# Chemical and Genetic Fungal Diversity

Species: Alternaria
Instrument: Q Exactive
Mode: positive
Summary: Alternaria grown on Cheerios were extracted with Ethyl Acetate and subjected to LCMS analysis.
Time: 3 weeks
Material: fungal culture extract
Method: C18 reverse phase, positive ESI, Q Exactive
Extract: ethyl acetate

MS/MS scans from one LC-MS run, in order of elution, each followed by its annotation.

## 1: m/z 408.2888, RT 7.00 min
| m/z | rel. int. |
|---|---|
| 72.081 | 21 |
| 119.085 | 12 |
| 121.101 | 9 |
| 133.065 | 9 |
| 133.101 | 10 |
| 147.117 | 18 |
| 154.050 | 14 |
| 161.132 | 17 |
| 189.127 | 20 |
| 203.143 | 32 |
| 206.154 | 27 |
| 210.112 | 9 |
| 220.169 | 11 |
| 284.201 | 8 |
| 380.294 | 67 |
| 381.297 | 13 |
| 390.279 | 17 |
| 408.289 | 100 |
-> Best ion formula, uncertain: C27H38NO2+. Confidence 0.77.
Assigned peaks: m/z 72.081 C4H10N+ | m/z 119.085 C9H11+ | m/z 121.101 C9H13+ | m/z 133.065 C9H9O+ | m/z 133.101 C10H13+ | m/z 147.117 C11H15+ | m/z 161.132 C12H17+ | m/z 189.127 C13H17O+ | m/z 203.143 C14H19O+ | m/z 206.154 C13H20NO+ | m/z 220.169 C14H22NO+ | m/z 284.201 C19H26NO+ | m/z 380.294 C26H38NO+ loss of CO | m/z 390.279 C27H36NO+ loss of H2O | m/z 408.289 precursor

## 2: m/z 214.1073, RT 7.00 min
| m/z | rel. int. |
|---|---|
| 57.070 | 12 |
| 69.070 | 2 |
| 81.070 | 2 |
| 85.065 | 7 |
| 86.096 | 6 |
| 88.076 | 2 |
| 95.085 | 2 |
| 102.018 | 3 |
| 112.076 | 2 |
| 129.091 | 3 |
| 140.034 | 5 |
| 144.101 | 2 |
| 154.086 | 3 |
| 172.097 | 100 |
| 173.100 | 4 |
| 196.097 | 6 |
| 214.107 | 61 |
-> Composition C10H16NO4+; not identified further. Confidence 1.00.
Assigned peaks: m/z 57.070 C4H9+ | m/z 85.065 C5H9O+ | m/z 86.096 C5H12N+ | m/z 140.034 C6H6NO3+ loss of C4H10O | m/z 172.097 C8H14NO3+ loss of C2H2O | m/z 196.097 C10H14NO3+ loss of H2O | m/z 214.107 precursor

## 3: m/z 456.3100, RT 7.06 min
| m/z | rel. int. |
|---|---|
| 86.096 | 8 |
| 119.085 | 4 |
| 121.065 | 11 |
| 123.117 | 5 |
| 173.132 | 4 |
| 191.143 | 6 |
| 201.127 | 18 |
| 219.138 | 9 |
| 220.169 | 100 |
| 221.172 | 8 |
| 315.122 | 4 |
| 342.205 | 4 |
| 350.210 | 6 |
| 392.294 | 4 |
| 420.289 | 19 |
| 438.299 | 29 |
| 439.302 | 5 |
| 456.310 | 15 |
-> Composition C28H42NO4+; not identified further. Confidence 1.00.
Assigned peaks: m/z 86.096 C5H12N+ | m/z 121.065 C8H9O+ | m/z 123.117 C9H15+ | m/z 173.132 C13H17+ | m/z 191.143 C13H19O+ | m/z 201.127 C14H17O+ | m/z 219.138 C14H19O2+ | m/z 220.169 C14H22NO+ | m/z 420.289 C28H38NO2+ loss of 2 H2O | m/z 438.299 C28H40NO3+ loss of H2O | m/z 456.310 precursor

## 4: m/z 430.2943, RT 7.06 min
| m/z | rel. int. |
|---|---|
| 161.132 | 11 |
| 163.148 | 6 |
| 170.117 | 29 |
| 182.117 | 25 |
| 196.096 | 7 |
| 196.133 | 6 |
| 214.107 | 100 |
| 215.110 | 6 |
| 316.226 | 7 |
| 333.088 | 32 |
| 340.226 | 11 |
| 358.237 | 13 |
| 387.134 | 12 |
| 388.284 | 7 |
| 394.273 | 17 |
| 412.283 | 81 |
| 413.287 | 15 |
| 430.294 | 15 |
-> [M+H]+ of C26H39NO4; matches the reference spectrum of CCC(C)c1c(O)c(C(=O)C2C3C(C)CC(C)CC3C=CC2C2(C)OC2C)c(O)n1C.
Assigned peaks: m/z 161.132 C12H17+ | m/z 163.148 C12H19+ | m/z 170.117 C9H16NO2+ (piece *c1c(O)c(C(C)CC)n(C)c1O) | m/z 182.117 C10H16NO2+ | m/z 196.096 C10H14NO3+ (piece *C(=O)c1c(O)c(C(C)CC)n(C)c1O) | m/z 196.133 C11H18NO2+ | m/z 214.107 C10H16NO4+ | m/z 316.226 C20H30NO2+ | m/z 340.226 C22H30NO2+ loss of C4H10O2 | m/z 358.237 C22H32NO3+ (piece *C1C=CC2CC(C)CC(C)C2C1C(=O)c1c(O)c(C(C)CC)n(C)c1O) | m/z 388.284 C24H38NO3+ loss of C2H2O | m/z 394.273 C26H36NO2+ loss of 2 H2O | m/z 412.283 C26H38NO3+ loss of H2O | m/z 430.294 precursor

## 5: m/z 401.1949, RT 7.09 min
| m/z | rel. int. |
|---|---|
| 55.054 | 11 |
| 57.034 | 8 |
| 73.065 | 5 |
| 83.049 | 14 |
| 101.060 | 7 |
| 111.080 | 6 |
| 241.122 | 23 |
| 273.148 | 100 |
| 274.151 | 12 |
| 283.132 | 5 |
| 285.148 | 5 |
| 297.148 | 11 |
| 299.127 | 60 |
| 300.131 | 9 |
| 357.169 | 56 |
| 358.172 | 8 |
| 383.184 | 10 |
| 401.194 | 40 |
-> Composition C23H29O6+; not identified further. Confidence 1.00.
Assigned peaks: m/z 55.054 C4H7+ | m/z 57.034 C3H5O+ | m/z 73.065 C4H9O+ | m/z 83.049 C5H7O+ | m/z 101.060 C5H9O2+ | m/z 111.080 C7H11O+ | m/z 241.122 C16H17O2+ | m/z 273.148 C17H21O3+ | m/z 283.132 C18H19O3+ | m/z 285.148 C18H21O3+ | m/z 297.148 C19H21O3+ | m/z 299.127 C18H19O4+ | m/z 357.169 C21H25O5+ loss of C2H4O | m/z 383.184 C23H27O5+ loss of H2O | m/z 401.194 precursor

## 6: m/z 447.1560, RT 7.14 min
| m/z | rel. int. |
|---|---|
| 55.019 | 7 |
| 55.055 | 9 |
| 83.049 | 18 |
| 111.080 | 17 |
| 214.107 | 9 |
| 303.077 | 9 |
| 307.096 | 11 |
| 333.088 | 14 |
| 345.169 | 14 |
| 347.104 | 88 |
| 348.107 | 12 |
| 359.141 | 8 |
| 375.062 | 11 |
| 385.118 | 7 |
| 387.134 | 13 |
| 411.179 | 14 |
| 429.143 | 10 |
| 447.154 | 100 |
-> Ion C24H28ClO6+, likely [M+H]+ of C24H27ClO6; structure open. Confidence 0.92.
Assigned peaks: m/z 55.019 C3H3O+ | m/z 55.055 C4H7+ | m/z 83.049 C5H7O+ | m/z 111.080 C7H11O+ | m/z 303.077 C17H16ClO3+ | m/z 333.088 C18H18ClO4+ | m/z 345.169 C20H25O5+ | m/z 347.104 C19H20ClO4+ | m/z 359.141 C21H24ClO3+ loss of C3H4O3 | m/z 375.062 C19H16ClO6+ loss of C5H12 | m/z 385.118 C22H22ClO4+ loss of C2H6O2 | m/z 387.134 C22H24ClO4+ loss of C2H4O2 | m/z 411.179 C24H27O6+ loss of HCl | m/z 447.154 precursor

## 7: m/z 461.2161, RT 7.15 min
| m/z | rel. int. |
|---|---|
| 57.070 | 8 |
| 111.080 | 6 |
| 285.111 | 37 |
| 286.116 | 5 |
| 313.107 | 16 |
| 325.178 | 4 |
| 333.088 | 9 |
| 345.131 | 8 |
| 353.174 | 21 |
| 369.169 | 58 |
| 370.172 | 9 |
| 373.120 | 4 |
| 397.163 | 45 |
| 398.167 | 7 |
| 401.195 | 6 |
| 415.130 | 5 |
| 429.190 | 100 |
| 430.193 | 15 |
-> Ion C25H33O8+, likely [M+H]+ of C25H32O8; structure open. Confidence 0.98.
Assigned peaks: m/z 57.070 C4H9+ | m/z 111.080 C7H11O+ | m/z 285.111 C17H17O4+ | m/z 313.107 C18H17O5+ | m/z 325.178 C21H25O3+ | m/z 345.131 C19H21O6+ | m/z 353.174 C22H25O4+ | m/z 369.169 C22H25O5+ loss of C3H8O3 | m/z 397.163 C23H25O6+ loss of C2H8O2 | m/z 401.195 C23H29O6+ loss of C2H4O2 | m/z 429.190 C24H29O7+ loss of CH4O

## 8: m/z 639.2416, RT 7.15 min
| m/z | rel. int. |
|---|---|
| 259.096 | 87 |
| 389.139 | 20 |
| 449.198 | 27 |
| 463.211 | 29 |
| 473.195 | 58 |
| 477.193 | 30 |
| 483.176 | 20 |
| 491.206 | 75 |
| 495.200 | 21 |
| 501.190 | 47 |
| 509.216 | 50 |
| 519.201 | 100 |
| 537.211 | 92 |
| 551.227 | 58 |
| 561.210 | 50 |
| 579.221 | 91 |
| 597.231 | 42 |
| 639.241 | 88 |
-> Level 2: C34H38O12 | [M+H]+ | CC(=O)OC1(C)C(=O)C2=COC3(C=C2C(=C2C(=O)C(C)(OC(C)=O)C(=O)C4=COC5(CCCC(C)O5)CC42)C1=O)CCCC(C)O3.
Assigned peaks: m/z 259.096 C15H15O4+ | m/z 389.139 C24H21O5+ | m/z 463.211 C28H31O6+ | m/z 473.195 C29H29O6+ | m/z 491.206 C29H31O7+ | m/z 495.200 C28H31O8+ | m/z 501.190 C30H29O7+ | m/z 509.216 C29H33O8+ | m/z 519.201 C30H31O8+ | m/z 537.211 C30H33O9+ | m/z 551.227 C31H35O9+ loss of C3H4O3 | m/z 561.210 C32H33O9+ loss of C2H6O3 | m/z 579.221 C32H35O10+ loss of C2H4O2 | m/z 597.231 C32H37O11+ loss of C2H2O | m/z 639.241 precursor

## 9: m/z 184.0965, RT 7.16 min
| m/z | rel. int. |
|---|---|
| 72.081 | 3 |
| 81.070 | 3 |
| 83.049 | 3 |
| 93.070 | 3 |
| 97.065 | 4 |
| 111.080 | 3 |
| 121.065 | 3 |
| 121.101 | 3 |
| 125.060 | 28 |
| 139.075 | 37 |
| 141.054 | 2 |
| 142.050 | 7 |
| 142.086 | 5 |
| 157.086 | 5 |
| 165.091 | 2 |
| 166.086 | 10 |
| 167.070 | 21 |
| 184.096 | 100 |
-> Ion C9H14NO3+, likely [M+H]+ of C9H13NO3; structure open. Confidence 0.91.
Chance of each structure for C9H13NO3 [M+H]+: 15% 3-Aipta, CC(=O)C1=C(O)C(C(C)C)NC1=O | 85% other
Assigned peaks: m/z 72.081 C4H10N+ | m/z 81.070 C6H9+ | m/z 83.049 C5H7O+ | m/z 93.070 C7H9+ loss of C2H5NO3 | m/z 97.065 C6H9O+ loss of C3H5NO2 | m/z 111.080 C7H11O+ loss of C2H3NO2 | m/z 121.065 C8H9O+ loss of CH5NO2 | m/z 125.060 C7H9O2+ loss of C2H5NO | m/z 139.075 C8H11O2+ loss of CH3NO | m/z 141.054 C7H9O3+ loss of C2H5N | m/z 142.050 C6H8NO3+ loss of C3H6 | m/z 142.086 C7H12NO2+ loss of C2H2O | m/z 157.086 C8H13O3+ loss of HCN | m/z 166.086 C9H12NO2+ loss of H2O | m/z 167.070 C9H11O3+ loss of NH3 | m/z 184.096 precursor

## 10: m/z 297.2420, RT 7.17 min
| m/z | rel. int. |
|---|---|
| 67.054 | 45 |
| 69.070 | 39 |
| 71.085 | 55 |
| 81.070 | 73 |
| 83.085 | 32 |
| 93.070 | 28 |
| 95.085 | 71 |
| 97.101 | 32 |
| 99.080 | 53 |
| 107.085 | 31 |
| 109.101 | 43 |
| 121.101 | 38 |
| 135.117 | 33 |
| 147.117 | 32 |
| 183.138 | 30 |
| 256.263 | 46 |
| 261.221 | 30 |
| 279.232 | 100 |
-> Composition C18H33O3+; not identified further. Confidence 1.00.
Assigned peaks: m/z 67.054 C5H7+ | m/z 69.070 C5H9+ | m/z 71.085 C5H11+ | m/z 81.070 C6H9+ | m/z 83.085 C6H11+ | m/z 93.070 C7H9+ | m/z 95.085 C7H11+ | m/z 97.101 C7H13+ | m/z 99.080 C6H11O+ | m/z 107.085 C8H11+ | m/z 109.101 C8H13+ | m/z 121.101 C9H13+ | m/z 135.117 C10H15+ | m/z 147.117 C11H15+ | m/z 183.138 C11H19O2+ | m/z 261.221 C18H29O+ loss of 2 H2O | m/z 279.232 C18H31O2+ loss of H2O

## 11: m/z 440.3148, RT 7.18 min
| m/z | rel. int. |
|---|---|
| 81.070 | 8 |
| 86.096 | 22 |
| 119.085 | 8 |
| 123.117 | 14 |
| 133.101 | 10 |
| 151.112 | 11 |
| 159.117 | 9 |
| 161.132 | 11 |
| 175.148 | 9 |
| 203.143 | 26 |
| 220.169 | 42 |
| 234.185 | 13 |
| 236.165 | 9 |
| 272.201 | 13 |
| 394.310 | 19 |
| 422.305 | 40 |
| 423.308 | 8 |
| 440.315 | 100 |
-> Composition C28H42NO3+; not identified further. Confidence 0.99.
Assigned peaks: m/z 81.070 C6H9+ | m/z 86.096 C5H12N+ | m/z 119.085 C9H11+ | m/z 123.117 C9H15+ | m/z 133.101 C10H13+ | m/z 151.112 C10H15O+ | m/z 159.117 C12H15+ | m/z 161.132 C12H17+ | m/z 175.148 C13H19+ | m/z 203.143 C14H19O+ | m/z 220.169 C14H22NO+ | m/z 234.185 C15H24NO+ | m/z 236.165 C14H22NO2+ | m/z 272.201 C18H26NO+ | m/z 394.310 C27H40NO+ loss of CH2O2 | m/z 422.305 C28H40NO2+ loss of H2O | m/z 440.315 precursor

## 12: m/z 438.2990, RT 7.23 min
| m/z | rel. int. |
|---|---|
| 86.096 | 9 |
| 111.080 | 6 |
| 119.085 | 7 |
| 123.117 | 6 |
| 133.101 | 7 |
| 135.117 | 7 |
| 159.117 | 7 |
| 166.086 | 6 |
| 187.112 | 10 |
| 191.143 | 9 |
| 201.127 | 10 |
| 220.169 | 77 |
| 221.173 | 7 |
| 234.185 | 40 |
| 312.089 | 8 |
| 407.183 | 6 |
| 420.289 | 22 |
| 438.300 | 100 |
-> Composition C28H40NO3+; not identified further. Confidence 0.98.
Assigned peaks: m/z 86.096 C5H12N+ | m/z 111.080 C7H11O+ | m/z 119.085 C9H11+ | m/z 123.117 C9H15+ | m/z 133.101 C10H13+ | m/z 135.117 C10H15+ | m/z 159.117 C12H15+ | m/z 166.086 C9H12NO2+ | m/z 187.112 C13H15O+ | m/z 191.143 C13H19O+ | m/z 201.127 C14H17O+ | m/z 220.169 C14H22NO+ | m/z 234.185 C15H24NO+ | m/z 420.289 C28H38NO2+ loss of H2O | m/z 438.300 precursor
